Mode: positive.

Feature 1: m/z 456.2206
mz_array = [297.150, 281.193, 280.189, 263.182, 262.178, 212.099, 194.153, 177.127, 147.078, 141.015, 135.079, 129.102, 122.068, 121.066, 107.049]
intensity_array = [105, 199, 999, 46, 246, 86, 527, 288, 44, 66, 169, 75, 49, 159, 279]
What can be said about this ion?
Main product ions: 280.189 C16H26NO3+, 194.153 C12H20NO+, 177.127 C12H17O+, 107.049 C7H7O+. Likely formula C22H33NO9 ([M+H]+, ion C22H34NO9+). Confidence 0.93. Elutes at 3.4 min.

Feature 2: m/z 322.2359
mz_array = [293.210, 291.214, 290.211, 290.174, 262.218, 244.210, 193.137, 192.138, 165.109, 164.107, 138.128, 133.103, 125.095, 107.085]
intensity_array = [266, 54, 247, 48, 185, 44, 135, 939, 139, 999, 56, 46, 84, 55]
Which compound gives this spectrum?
Ion formula C19H32NO3+; adduct and structure open. Confidence 0.93. Elutes at 6.6 min.

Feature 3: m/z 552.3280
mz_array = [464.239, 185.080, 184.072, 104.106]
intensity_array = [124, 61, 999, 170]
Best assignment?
Assigned ions: 464.239 C21H39NO8P+, 185.080 C9H13O4+, 184.072 C5H15NO4P+, 104.106 C5H14NO+. Likely formula C26H50NO9P ([M+H]+, ion C26H51NO9P+). Confidence 0.98. Elutes at 5.1 min.

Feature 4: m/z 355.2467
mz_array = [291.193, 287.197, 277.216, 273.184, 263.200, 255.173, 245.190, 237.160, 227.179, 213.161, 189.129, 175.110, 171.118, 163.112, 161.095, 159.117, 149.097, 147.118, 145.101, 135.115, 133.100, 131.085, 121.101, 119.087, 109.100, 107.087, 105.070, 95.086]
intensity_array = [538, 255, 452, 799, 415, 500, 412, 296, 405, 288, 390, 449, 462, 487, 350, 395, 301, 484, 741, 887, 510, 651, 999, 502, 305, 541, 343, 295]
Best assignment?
Likely formula C20H34O5 ([M+H]+, ion C20H35O5+). Confidence 0.94. Elutes at 6.5 min.

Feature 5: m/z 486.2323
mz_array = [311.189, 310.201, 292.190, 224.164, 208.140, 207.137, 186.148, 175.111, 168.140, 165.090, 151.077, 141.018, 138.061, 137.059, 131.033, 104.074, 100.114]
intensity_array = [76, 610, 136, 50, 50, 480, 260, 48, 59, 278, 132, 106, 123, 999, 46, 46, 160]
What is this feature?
Assigned ions: 310.201 C17H28NO4+, 292.190 C17H26NO3+, 207.137 C13H19O2+, 186.148 C10H20NO2+, 165.090 C10H13O2+, 137.059 C8H9O2+. Likely formula C23H35NO10 ([M+H]+, ion C23H36NO10+). Confidence 0.92. Elutes at 3.4 min.

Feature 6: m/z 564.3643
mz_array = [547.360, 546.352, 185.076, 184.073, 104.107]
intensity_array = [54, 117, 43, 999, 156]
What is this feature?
[M+H]+ of PC 20:1, C28H54NO8P. Confidence 0.94. Elutes at 5.3 min.

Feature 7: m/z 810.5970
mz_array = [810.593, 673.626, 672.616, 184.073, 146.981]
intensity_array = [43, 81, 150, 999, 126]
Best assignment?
[M+H]+ of PC 38:4, C46H84NO8P. Confidence 0.91. Elutes at 9.6 min.

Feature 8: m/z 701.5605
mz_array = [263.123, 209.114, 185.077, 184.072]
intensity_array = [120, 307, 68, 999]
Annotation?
SM 34:2;O2, C39H77N2O6P, [M+H]+; sphingomyelin by its class-specific fragments. Elutes at 8.1 min.

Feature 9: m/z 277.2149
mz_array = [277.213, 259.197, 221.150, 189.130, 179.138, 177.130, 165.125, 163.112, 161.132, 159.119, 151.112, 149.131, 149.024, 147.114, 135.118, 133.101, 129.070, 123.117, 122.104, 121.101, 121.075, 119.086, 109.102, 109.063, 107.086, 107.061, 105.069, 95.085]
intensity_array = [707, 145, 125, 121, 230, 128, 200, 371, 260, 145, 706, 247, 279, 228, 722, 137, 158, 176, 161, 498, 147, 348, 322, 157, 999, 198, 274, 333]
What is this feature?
Fragments: 163.112 C11H15O+, 151.112 C10H15O+, 121.101 C9H13+, 107.086 C8H11+. Ion formula C18H29O2+; adduct and structure open. Confidence 1.00. Elutes at 7.0 min.

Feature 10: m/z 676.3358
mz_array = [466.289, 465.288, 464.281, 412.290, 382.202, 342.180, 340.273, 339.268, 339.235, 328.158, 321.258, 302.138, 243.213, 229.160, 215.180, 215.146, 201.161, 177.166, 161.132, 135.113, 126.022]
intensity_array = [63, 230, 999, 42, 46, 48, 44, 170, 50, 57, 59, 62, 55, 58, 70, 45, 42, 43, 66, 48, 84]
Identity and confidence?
Assigned ions: 465.288 C23H45O7S+, 126.022 C2H8NO3S+. Likely formula C32H53NO12S ([M+H]+, ion C32H54NO12S+). Confidence 0.76. Elutes at 4.3 min.
Possible structures for C32H53NO12S [M+H]+ (probability): CC(CCC(=O)NCCS(=O)(=O)O)C1CCC2C3C(O)CC4CC(OC5OC(C(=O)O)C(O)C(O)C5O)CCC4(C)C3CCC12C (in silico): 0.19; not listed: 0.81

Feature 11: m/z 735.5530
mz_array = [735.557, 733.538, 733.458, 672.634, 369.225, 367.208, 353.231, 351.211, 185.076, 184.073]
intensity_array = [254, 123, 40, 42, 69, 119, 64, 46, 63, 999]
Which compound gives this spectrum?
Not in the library, but it fragments like PC 32:0 offset by +0.9840 = +O -HN. That gives C40H79O9P ([M+H]+). Treat the relationship as a lead only. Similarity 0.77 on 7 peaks. Elutes at 9.7 min.

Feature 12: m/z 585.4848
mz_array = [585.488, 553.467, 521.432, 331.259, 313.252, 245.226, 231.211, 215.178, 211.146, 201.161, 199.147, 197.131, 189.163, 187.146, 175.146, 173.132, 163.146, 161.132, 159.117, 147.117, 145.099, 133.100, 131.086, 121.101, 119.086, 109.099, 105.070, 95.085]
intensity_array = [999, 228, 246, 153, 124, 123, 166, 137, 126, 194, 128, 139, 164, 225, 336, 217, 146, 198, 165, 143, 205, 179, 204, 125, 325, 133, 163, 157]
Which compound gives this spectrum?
Ion formula C38H65O4+; adduct and structure open. Confidence 0.95. Elutes at 6.8 min.

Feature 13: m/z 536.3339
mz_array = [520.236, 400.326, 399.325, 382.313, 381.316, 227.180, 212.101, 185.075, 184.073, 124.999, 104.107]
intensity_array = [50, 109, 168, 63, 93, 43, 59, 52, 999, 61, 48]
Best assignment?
Fragments: 227.180 C17H23+, 184.073 C5H15NO4P+, 124.999 C2H6O4P+, 104.107 C5H14NO+. Likely formula C26H50NO8P ([M+H]+, ion C26H51NO8P+). Class: Glycerophospholipids. Confidence 0.94. Elutes at 4.8 min.

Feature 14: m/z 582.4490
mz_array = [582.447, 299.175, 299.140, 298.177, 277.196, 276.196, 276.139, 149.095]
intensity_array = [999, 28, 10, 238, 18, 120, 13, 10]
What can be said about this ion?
Likely formula C35H61NO4 ([M+Na]+, ion C35H61NNaO4+). Confidence 0.92. Elutes at 9.0 min.

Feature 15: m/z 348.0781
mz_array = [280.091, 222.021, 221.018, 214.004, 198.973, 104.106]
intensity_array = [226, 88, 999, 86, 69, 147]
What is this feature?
Level 4: C16H14FN3O3S | [M+H]+. Elutes at 0.3 min.

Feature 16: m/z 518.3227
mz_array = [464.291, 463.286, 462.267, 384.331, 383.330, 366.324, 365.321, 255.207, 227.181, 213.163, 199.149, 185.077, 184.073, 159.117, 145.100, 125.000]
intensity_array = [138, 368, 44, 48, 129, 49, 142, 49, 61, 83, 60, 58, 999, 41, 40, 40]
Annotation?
Main product ions: 213.163 C16H21+, 184.073 C5H15NO4P+. Likely formula C26H48NO7P ([M+H]+, ion C26H49NO7P+). Class: Glycerophospholipids. Confidence 0.92. Elutes at 5.5 min.

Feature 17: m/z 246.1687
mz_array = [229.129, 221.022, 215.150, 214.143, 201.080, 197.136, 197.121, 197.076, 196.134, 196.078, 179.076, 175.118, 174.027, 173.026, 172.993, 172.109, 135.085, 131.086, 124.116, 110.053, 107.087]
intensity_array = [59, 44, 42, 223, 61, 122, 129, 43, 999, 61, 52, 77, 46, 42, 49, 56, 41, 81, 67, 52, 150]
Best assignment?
Ion formula C12H24NO4+; adduct and structure open. Confidence 0.95. Elutes at 3.5 min.

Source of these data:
Source given for the study: animalia
Instrument: maXis
Preparation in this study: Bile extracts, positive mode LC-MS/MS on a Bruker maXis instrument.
Material: bile
Method: positive mode LC-MS/MS, maXis
Study: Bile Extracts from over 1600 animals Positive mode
Keywords: Bile Acids, Animals, Bile Salts
Accession: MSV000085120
